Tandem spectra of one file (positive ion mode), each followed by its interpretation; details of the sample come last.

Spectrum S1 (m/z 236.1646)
  57.0704 84 [C4H9+]
  67.0546 114 [C5H7+]
  69.0701 90 [C5H9+]
  79.0546 198 [C6H7+]
  81.0702 139 [C6H9+]
  91.0542 110 [C7H7+]
  91.8663 107
  93.0699 170 [C7H9+]
  95.0857 74 [C7H11+]
  105.0699 87 [C8H9+]
  107.0490 173 [C7H7O+]
  107.0856 145 [C8H11+]
  117.0697 93 [C9H9+]
  121.0646 103 [C8H9O+]
  121.1011 144 [C9H13+]
  131.0856 89 [C10H11+]
  134.0972 74 [C9H12N+]
  135.0806 79 [C9H11O+]
  173.1320 105 [C13H17+]
  208.1699 436 [C13H22NO+]
  219.1380 100 [C14H19O2+]
  236.1644 1000 [precursor]
What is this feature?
Tentative composition C14H22NO2+. Eluted at 4.2 min.

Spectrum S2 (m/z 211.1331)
  55.0183 41 [C3H3O+]
  67.0546 45 [C5H7+]
  69.0702 49 [C5H9+]
  70.0655 54
  71.0858 49 [C5H11+]
  81.0701 125 [C6H9+]
  83.0494 57 [C5H7O+]
  95.0492 55 [C6H7O+]
  95.0856 121 [C7H11+]
  101.0234 35
  105.0700 33
  107.0857 34
  109.0646 56 [C7H9O+]
  121.1011 32
  123.0802 37
  123.1164 58 [C9H15+]
  147.1166 56 [C11H15+]
  151.1119 207 [C10H15O+]
  165.1273 144 [C11H17O+]
  183.1380 1000 [C11H19O2+]
  184.1409 68
  211.1316 153 [precursor]
Annotation?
The ion is C12H19O3+. Eluted at 4.2 min.

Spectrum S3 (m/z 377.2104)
  65.9605 71
  69.0701 95 [C5H9+]
  77.9230 67
  83.0858 111 [C6H11+]
  97.1013 244 [C7H13+]
  116.0167 399 [C4H6NOS+]
  144.0113 288 [C5H6NO2S+]
  150.0402 75 [C4H8NO5+]
  162.0219 1000 [C5H8NO3S+]
  163.1479 120 [C12H19+]
  181.1584 996 [C12H21O+]
  256.1740 108
  274.1815 105
  359.2183 254
What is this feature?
Ion C17H33N2O5S+, likely [M+H]+ of C17H32N2O5S; structure open. Class: Carboxylic acids and derivatives. Eluted at 4.6 min.
Structure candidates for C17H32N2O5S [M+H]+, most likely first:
- CCCCCCCCCC(O)CC(=O)NC(CS)C(=O)NCC(=O)O (in silico): 10%
- something else: 90%

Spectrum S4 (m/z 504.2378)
  69.0704 160 [C5H9+]
  71.0858 158 [C5H11+]
  81.0701 342 [C6H9+]
  84.0446 214 [C4H6NO+]
  95.0854 508 [C7H11+]
  99.0263 164 [C5H7S+]
  111.0262 447 [C6H7S+]
  116.0162 323 [C4H6NOS+]
  130.0502 304 [C5H8NO3+]
  144.0121 144 [C5H6NO2S+]
  162.0216 481 [C5H8NO3S+]
  170.1903 652 [C11H24N+]
  209.1353 365 [C13H21S+]
  211.1515 852 [C13H23S+]
  212.1472 198 [C12H22NS+]
  228.1783 499 [C13H26NS+]
  255.1409 200 [C14H23O2S+]
  315.1739 1000 [C15H27N2O3S+]
  331.2050 898 [C16H31N2O3S+]
  340.1575 980 [C17H26NO4S+]
  357.1860 207 [C20H27N3OS+•]
  375.1947 711 [C17H31N2O5S+]
Which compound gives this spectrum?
Ion C22H38N3O8S+, likely [M+H]+ of C22H37N3O8S; structure open. Class: Carboxylic acids and derivatives. Eluted at 4.4 min.

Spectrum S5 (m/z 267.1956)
  55.0183 123 [C3H3O+]
  55.0548 193 [C4H7+]
  57.0704 109 [C4H9+]
  67.0545 143 [C5H7+]
  69.0701 251 [C5H9+]
  81.0700 133 [C6H9+]
  83.0857 471 [C6H11+]
  91.0544 111 [C7H7+]
  93.0699 165 [C7H9+]
  95.0492 111 [C6H7O+]
  95.0858 98 [C7H11+]
  97.0647 68 [C6H9O+]
  97.1012 140 [C7H13+]
  107.0855 70 [C8H11+]
  109.0648 169 [C7H9O+]
  119.0857 83 [C9H11+]
  137.0595 197 [C8H9O2+]
  155.0703 1000 [C8H11O3+]
  167.1430 131 [C11H19O+]
  189.1642 95 [C14H21+]
  207.1752 209 [C14H23O+]
  267.1966 282 [precursor]
Identity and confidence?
The ion is C16H27O3+. Eluted at 4.9 min.

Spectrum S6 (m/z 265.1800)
  71.0858 62 [C5H11+]
  81.0700 41 [C6H9+]
  93.0699 67 [C7H9+]
  95.0855 42 [C7H11+]
  99.0803 38 [C6H11O+]
  107.0855 110 [C8H11+]
  121.1009 48 [C9H13+]
  131.0854 60 [C10H11+]
  135.0805 67 [C9H11O+]
  145.1012 156 [C11H13+]
  149.0962 85 [C10H13O+]
  159.1171 117 [C12H15+]
  163.1115 44 [C11H15O+]
  179.1431 61 [C12H19O+]
  191.1060 81 [C12H15O2+]
  201.1638 88 [C15H21+]
  205.1587 913 [C14H21O+]
  206.1619 52
  209.1170 45 [C12H17O3+]
  219.1745 196 [C15H23O+]
  247.1693 329 [C16H23O2+]
  265.1798 1000 [precursor]
Best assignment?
The ion is C16H25O3+. Eluted at 4.4 min.

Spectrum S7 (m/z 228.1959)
  55.0547 49 [C4H7+]
  57.0705 58 [C4H9+]
  67.0546 117 [C5H7+]
  69.0702 103 [C5H9+]
  70.0655 1000
  71.0688 90
  81.0702 186 [C6H9+]
  83.0858 171 [C6H11+]
  85.0651 42 [C5H9O+]
  93.0700 57 [C7H9+]
  95.0855 474 [C7H11+]
  97.1013 134 [C7H13+]
  107.0856 48 [C8H11+]
  109.1012 275 [C8H13+]
  119.0857 82 [C9H11+]
  130.0652 846
  131.0687 288
  133.1013 96 [C10H13+]
  175.1482 285 [C13H19+]
  193.1592 83 [C13H21O+]
  210.1852 46 [C13H24NO+]
  228.1958 49 [precursor]
Annotation?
The ion is C13H26NO2+. Eluted at 4.7 min.

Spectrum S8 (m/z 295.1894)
  55.0547 139 [C4H7+]
  57.0704 108 [C4H9+]
  67.0546 174 [C5H7+]
  69.0702 267 [C5H9+]
  81.0700 244 [C6H9+]
  83.0855 368 [C6H11+]
  91.0543 141 [C7H7+]
  93.0700 152 [C7H9+]
  95.0856 187 [C7H11+]
  105.0701 108 [C8H9+]
  107.0854 208 [C8H11+]
  109.0649 651 [C7H9O+]
  119.0852 121 [C9H11+]
  123.0439 1000 [C7H7O2+]
  137.0598 455 [C8H9O2+]
  149.1324 129 [C11H17+]
  163.0756 178 [C10H11O2+]
  237.1454 145
  253.1110 105
  277.1798 401 [C17H25O3+]
  277.2121 160
  295.1884 499 [precursor]
What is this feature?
Ion C17H27O4+, likely [M+H]+ of C17H26O4; structure open. Eluted at 4.6 min.
Structure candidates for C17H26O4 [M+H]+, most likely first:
- O=C(O)CCCCCCCCCCc1cc(O)cc(O)c1 (in silico): 12%
- 11-(3,4-dihydroxyphenyl)undecanoic acid, O=C(O)CCCCCCCCCCc1ccc(O)c(O)c1: 4%
- 1-(3,5-dihydroxyphenyl)nonan-2-yl acetate, CCCCCCCC(Cc1cc(O)cc(O)c1)OC(C)=O: 3%
- something else: 81%

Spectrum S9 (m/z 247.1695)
  91.0542 68 [C7H7+]
  93.0700 63 [C7H9+]
  105.0700 159 [C8H9+]
  107.0848 104 [C8H11+]
  117.0693 118 [C9H9+]
  119.0852 100 [C9H11+]
  124.0870 224
  131.0857 166 [C10H11+]
  135.0800 66 [C9H11O+]
  145.1010 576 [C11H13+]
  147.1168 71 [C11H15+]
  149.0956 63 [C10H13O+]
  159.1168 512 [C12H15+]
  163.1121 79 [C11H15O+]
  187.1113 81 [C13H15O+]
  187.1483 113 [C14H19+]
  191.1065 302 [C12H15O2+]
  201.1639 446 [C15H21+]
  205.1223 87 [C13H17O2+]
  211.1473 83 [C16H19+]
  219.1746 881 [C15H23O+]
  247.1694 1000 [precursor]
What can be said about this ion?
The ion is C16H23O2+. Eluted at 4.4 min.

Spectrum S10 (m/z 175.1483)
  67.0544 44 [C5H7+]
  79.0547 63 [C6H7+]
  81.0701 123 [C6H9+]
  91.0543 150 [C7H7+]
  93.0697 119 [C7H9+]
  95.0854 113 [C7H11+]
  105.0699 317 [C8H9+]
  119.0854 427 [C9H11+]
  130.9661 100
  133.1013 425 [C10H13+]
  147.1170 170 [C11H15+]
  148.9771 204
  149.9794 60
  150.9728 224
  156.1522 51
  175.1483 1000 [precursor]
What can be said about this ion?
The ion is C13H19+. Eluted at 4.8 min.
Structure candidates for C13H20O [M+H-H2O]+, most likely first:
- 2,5,5-trimethyl-1,3,6,7-tetrahydronaphthalen-2-ol, CC1(O)CC=C2C(=CCCC2(C)C)C1: 12%
- CC1=CC2=CC(O)CC(C)(C)C2CC1 (in silico): 3%
- something else: 85%

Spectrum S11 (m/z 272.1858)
  60.0776 45
  81.0699 57 [C6H9+]
  109.1011 105 [C8H13+]
  119.0854 70 [C9H11+]
  133.1016 58 [C10H13+]
  139.0754 89 [C8H11O2+]
  145.1012 65 [C11H13+]
  151.1489 62 [C11H19+]
  161.0974 52
  195.1380 1000 [C12H19O2+]
  196.1416 70
  255.1587 574 [C14H23O4+]
What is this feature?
The ion is C14H26NO4+. Eluted at 4.8 min.

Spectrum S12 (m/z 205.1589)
  79.0544 95 [C6H7+]
  81.0699 135 [C6H9+]
  91.0543 85 [C7H7+]
  93.0702 193 [C7H9+]
  95.0855 120 [C7H11+]
  105.0700 105 [C8H9+]
  107.0854 167 [C8H11+]
  113.9638 133
  119.0854 117 [C9H11+]
  121.1009 197 [C9H13+]
  131.0856 183 [C10H11+]
  133.1010 106 [C10H13+]
  135.0803 125 [C9H11O+]
  135.1167 119 [C10H15+]
  145.1013 254 [C11H13+]
  149.0961 150 [C10H13O+]
  159.1170 124 [C12H15+]
  161.1326 177 [C12H17+]
  177.1640 78 [C13H21+]
  187.1479 472 [C14H19+]
  188.0701 117
  205.1588 1000 [precursor]
Best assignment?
The ion is C14H21O+. Eluted at 4.6 min.

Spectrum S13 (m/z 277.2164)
  55.0547 90 [C4H7+]
  57.0704 123 [C4H9+]
  67.0546 251 [C5H7+]
  69.0702 91 [C5H9+]
  79.0544 182 [C6H7+]
  81.0701 265 [C6H9+]
  83.0856 90 [C6H11+]
  85.0649 101 [C5H9O+]
  93.0700 383 [C7H9+]
  95.0856 208 [C7H11+]
  107.0856 300 [C8H11+]
  109.1013 203 [C8H13+]
  119.0854 105 [C9H11+]
  121.1012 300 [C9H13+]
  133.1014 156 [C10H13+]
  135.1168 357 [C10H15+]
  147.1167 107 [C11H15+]
  149.1324 205 [C11H17+]
  159.1172 92 [C12H15+]
  177.1269 113 [C12H17O+]
  259.2055 157 [C18H27O+]
  277.2162 1000 [precursor]
Identity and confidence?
The ion is C18H29O2+. Eluted at 4.9 min.

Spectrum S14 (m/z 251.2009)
  67.0546 340 [C5H7+]
  69.0704 79 [C5H9+]
  71.0859 428 [C5H11+]
  79.0544 292 [C6H7+]
  81.0701 511 [C6H9+]
  91.0538 89 [C7H7+]
  93.0702 122 [C7H9+]
  95.0856 526 [C7H11+]
  99.0804 356 [C6H11O+]
  107.0492 1000 [C7H7O+]
  107.0855 144 [C8H11+]
  109.1014 186 [C8H13+]
  111.0432 77 [C6H7O2+]
  121.1013 172 [C9H13+]
  123.1168 162 [C9H15+]
  133.1014 91 [C10H13+]
  135.1165 168 [C10H15+]
  163.1121 92 [C11H15O+]
  217.0261 106
  229.0744 125
  233.1901 127 [C16H25O+]
  251.2003 309 [precursor]
What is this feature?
The ion is C16H27O2+. Eluted at 4.5 min.

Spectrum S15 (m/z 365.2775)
  126.0526 729 [C4H9NNaO2+]
  240.2326 434 [C15H30NO+]
  262.2141 473 [C15H29NNaO+]
  266.1364 177
  307.2721 660 [C17H36N2NaO+]
  308.2760 116
  365.2769 1000 [precursor]
Annotation?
[M+Na]+ of C19H38N2O3: Lauramidopropyl betaine, CCCCCCCCCCCC(=O)NCCC[N+](C)(C)CC(=O)[O-], or an isomer much like it. Class: Carboxylic acids and derivatives. Eluted at 4.9 min.
Structure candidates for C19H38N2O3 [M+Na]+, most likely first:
- Lauramidopropyl betaine, CCCCCCCCCCCC(=O)NCCC[N+](C)(C)CC(=O)[O-]: 93%
- something else: 7%

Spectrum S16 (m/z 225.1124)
  67.0546 26
  71.0859 38
  79.0544 20
  81.0336 200 [C5H5O+]
  93.0698 45 [C7H9+]
  95.0491 24
  95.0854 30
  105.0701 25
  109.0285 45 [C6H5O2+]
  121.0645 25
  123.0440 620 [C7H7O2+]
  124.0475 24
  164.1516 24
  179.1066 1000 [C11H15O2+]
  180.1102 48
  207.1029 23
  225.1119 297 [precursor]
What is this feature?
Ion C12H17O4+, likely [M+H]+ of C12H16O4; structure open. Eluted at 4.5 min.

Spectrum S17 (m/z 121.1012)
  53.0391 33
  55.0548 85 [C4H7+]
  67.0545 67 [C5H7+]
  78.9972 67
  79.0543 466 [C6H7+]
  91.0543 222 [C7H7+]
  92.0578 69
  93.0700 1000 [C7H9+]
  95.0490 119
  97.0077 254
  99.0032 50
  103.0543 106
  105.0699 519 [C8H9+]
  107.0853 104 [C8H11+]
  119.0854 42
  121.1011 945 [precursor]
What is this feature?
The ion is C9H13+. Eluted at 4.8 min.
Structure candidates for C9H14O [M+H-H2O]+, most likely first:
- cyclonona-2,6-dien-1-ol, OC1C=CCCC=CCC1: 6%
- nona-3,5,7-trien-2-ol, CC=CC=CC=CC(C)O: 3%
- something else: 91%

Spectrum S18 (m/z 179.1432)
  56.9653 71
  67.0546 127 [C5H7+]
  69.0702 175 [C5H9+]
  79.0545 71 [C6H7+]
  81.0701 242 [C6H9+]
  91.0542 128 [C7H7+]
  93.0700 171 [C7H9+]
  95.0855 380 [C7H11+]
  97.0649 52 [C6H9O+]
  105.0698 142 [C8H9+]
  107.0855 82 [C8H11+]
  109.1010 57 [C8H13+]
  119.0856 298 [C9H11+]
  121.1010 133 [C9H13+]
  123.0803 66 [C8H11O+]
  128.9507 66
  133.1012 195 [C10H13+]
  135.1168 196 [C10H15+]
  137.0962 91 [C9H13O+]
  146.9611 64
  161.1325 608 [C12H17+]
  179.1430 1000 [precursor]
Identity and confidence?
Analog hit: 12-Hydroxy lauric acid | O=C(O)CCCCCCCCCCCO | [M+H-2H2O]+ | delta -2.0157 | -H2. That gives C12H19O+. The link is tentative. Eluted at 4.5 min.

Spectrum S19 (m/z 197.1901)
  55.0548 81 [C4H7+]
  57.0704 231 [C4H9+]
  67.0546 218 [C5H7+]
  69.0702 160 [C5H9+]
  71.0495 662 [C4H7O+]
  71.0858 358 [C5H11+]
  81.0700 409 [C6H9+]
  83.0857 66 [C6H11+]
  85.0650 44 [C5H9O+]
  85.1014 189 [C6H13+]
  95.0855 524 [C7H11+]
  96.0887 27
  97.1011 83 [C7H13+]
  109.1013 190 [C8H13+]
  110.1046 25
  113.9638 28
  115.9594 22
  123.1165 89 [C9H15+]
  133.9700 29
  137.1328 31 [C10H17+]
  155.1429 56 [C10H19O+]
  197.1901 1000 [precursor]
Annotation?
The ion is C13H25O+. Eluted at 4.9 min.

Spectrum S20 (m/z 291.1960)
  67.0548 149 [C5H7+]
  79.0544 238 [C6H7+]
  81.0701 209 [C6H9+]
  93.0700 251 [C7H9+]
  95.0855 165 [C7H11+]
  105.0700 192 [C8H9+]
  107.0492 166 [C7H7O+]
  109.0653 148 [C7H9O+]
  117.0698 141 [C9H9+]
  119.0856 226 [C9H11+]
  121.1015 170
  123.0806 136 [C8H11O+]
  131.0856 212 [C10H11+]
  133.1013 212 [C10H13+]
  135.0806 351 [C9H11O+]
  145.1004 178 [C11H13+]
  147.0807 142 [C10H11O+]
  149.0961 234
  159.1170 145 [C12H15+]
  161.0967 136 [C11H13O+]
  273.1846 835 [C18H25O2+]
  291.1941 1000 [precursor]
Identity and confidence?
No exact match. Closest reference: Prostaglandin A1, CCCCCC(O)C=CC1C=CC(=O)C1CCCCCCC(=O)O ([M+H-H2O]+ 319.2268), shifted by -28.0313 (-C2H4). Ion formula C18H27O3+. Treat the relationship as a lead only. Eluted at 4.2 min.

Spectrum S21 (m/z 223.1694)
  67.0546 47 [C5H7+]
  71.0858 1000 [C5H11+]
  79.0544 148 [C6H7+]
  81.0700 90 [C6H9+]
  93.0699 127 [C7H9+]
  95.0855 67 [C7H11+]
  99.0804 953 [C6H11O+]
  105.0698 49 [C8H9+]
  107.0855 202 [C8H11+]
  109.0647 125 [C7H9O+]
  109.1012 49 [C8H13+]
  121.1011 118 [C9H13+]
  131.0853 66
  135.0803 142 [C9H11O+]
  145.1011 46 [C11H13+]
  149.0961 160 [C10H13O+]
  153.0910 46 [C9H13O2+]
  163.1480 103 [C12H19+]
  177.1638 55 [C13H21+]
  187.1481 122 [C14H19+]
  205.1586 361 [C14H21O+]
  223.1692 221 [precursor]
What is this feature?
The ion is C14H23O2+. Eluted at 4.4 min.

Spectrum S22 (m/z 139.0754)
  55.0547 89 [C4H7+]
  55.9348 116
  56.9653 481
  67.0546 175 [C5H7+]
  72.9374 66
  74.0967 777
  79.0544 54 [C6H7+]
  83.0856 52 [C6H11+]
  91.0544 137 [C7H7+]
  93.0699 1000 [C7H9+]
  95.0492 65 [C6H7O+]
  95.0855 303 [C7H11+]
  97.0647 79 [C6H9O+]
  111.0804 412 [C7H11O+]
  113.9637 106
  114.0893 67
  116.9723 88
  121.0647 97 [C8H9O+]
  121.1014 37
  128.9508 74
  129.9526 54
  139.0753 593 [precursor]
Best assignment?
The ion is C8H11O2+. Eluted at 4.8 min.

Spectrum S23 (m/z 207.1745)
  67.0546 208 [C5H7+]
  79.0545 80 [C6H7+]
  81.0700 264 [C6H9+]
  85.0649 124 [C5H9O+]
  91.0542 149 [C7H7+]
  93.0699 201 [C7H9+]
  95.0855 250 [C7H11+]
  105.0698 140 [C8H9+]
  107.0856 275 [C8H11+]
  109.1012 285 [C8H13+]
  119.0855 284 [C9H11+]
  121.1011 171 [C9H13+]
  123.1168 178 [C9H15+]
  133.1012 452 [C10H13+]
  135.1169 111 [C10H15+]
  137.0963 74 [C9H13O+]
  147.1167 244 [C11H15+]
  149.1325 120 [C11H17+]
  161.1323 111 [C12H17+]
  163.1481 162 [C12H19+]
  189.1638 991 [C14H21+]
  207.1744 1000 [precursor]
What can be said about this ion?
The ion is C14H23O+. Eluted at 4.2 min.

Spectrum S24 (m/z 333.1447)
  57.0704 282 [C4H9+]
  85.0649 198 [C5H9O+]
  97.0648 43 [C6H9O+]
  130.0652 216 [C9H8N+]
  132.0444 83 [C8H6NO+]
  146.0601 50 [C9H8NO+]
  157.0763 589 [C10H9N2+]
  158.0602 337 [C10H8NO+]
  159.0917 105 [C10H11N2+]
  175.0868 1000 [C10H11N2O+]
  176.0902 54
  185.0713 112 [C11H9N2O+]
  191.0813 30
  203.0817 374 [C11H11N2O2+]
  213.0664 30
  221.0925 403 [C11H13N2O3+]
  231.0768 285 [C12H11N2O3+]
  271.1453 44
  287.1392 421 [C16H19N2O3+]
  288.1421 31
  297.1239 33
  315.1339 103 [C17H19N2O4+]
What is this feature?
Ion C17H21N2O5+, likely [M+H]+ of C17H20N2O5; structure open. Eluted at 4.1 min.

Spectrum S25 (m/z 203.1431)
  57.0704 46 [C4H9+]
  69.0596 47
  79.0543 52 [C6H7+]
  91.0542 96 [C7H7+]
  91.8656 105
  105.0699 96 [C8H9+]
  117.0700 63 [C9H9+]
  119.0855 141 [C9H11+]
  121.0761 48
  133.0643 82 [C9H9O+]
  133.1012 142 [C10H13+]
  143.0856 71 [C11H11+]
  147.0804 192 [C10H11O+]
  147.1162 82 [C11H15+]
  159.1168 130 [C12H15+]
  161.0966 101 [C11H13O+]
  165.8622 55
  185.1326 120 [C14H17+]
  203.1433 1000 [precursor]
Which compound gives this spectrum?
The ion is C14H19O+. Eluted at 4.7 min.

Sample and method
Source: Pseudomonas psychrophila
Acquired on: Q Exactive
Preparation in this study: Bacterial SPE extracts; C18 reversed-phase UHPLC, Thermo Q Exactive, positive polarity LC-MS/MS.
Method: C18 RP, positive, Q Exactive
Dataset: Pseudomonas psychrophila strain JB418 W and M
